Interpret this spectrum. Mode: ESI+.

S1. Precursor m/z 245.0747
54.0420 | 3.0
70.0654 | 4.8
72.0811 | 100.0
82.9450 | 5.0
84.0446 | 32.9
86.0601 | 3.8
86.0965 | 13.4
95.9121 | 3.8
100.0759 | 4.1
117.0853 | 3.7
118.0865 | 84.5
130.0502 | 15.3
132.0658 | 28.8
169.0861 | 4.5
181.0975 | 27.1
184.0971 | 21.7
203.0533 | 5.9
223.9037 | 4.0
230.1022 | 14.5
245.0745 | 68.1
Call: Ion C7H14N2NaO6+, likely [M+Na]+ of C7H14N2O6; structure open. Likely class: Organooxygen compounds. Another ion of the same compound would help confirm this. RT 0.4 min.
Peaks:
- m/z 70.0654 C4H8N+ (loss of C3H6NNaO6)
- m/z 72.0811 C4H10N+ (loss of C3H4NNaO6)
- m/z 84.0446 C4H6NO+ (loss of C3H8NNaO5)
- m/z 86.0965 C5H12N+ (loss of C2H2NNaO6)
- m/z 100.0759 C5H10NO+ (loss of C2H4NNaO5)
- m/z 118.0865 C5H12NO2+ (loss of C2H2NNaO4)
- m/z 130.0502 C5H8NO3+ (loss of C2H6NNaO3)
- m/z 132.0658 C5H10NO3+ (loss of C2H4NNaO3)
- m/z 203.0533 C6H12NaO6+ (loss of CH2N2)
- m/z 245.0745 C7H14N2NaO6+ (precursor)
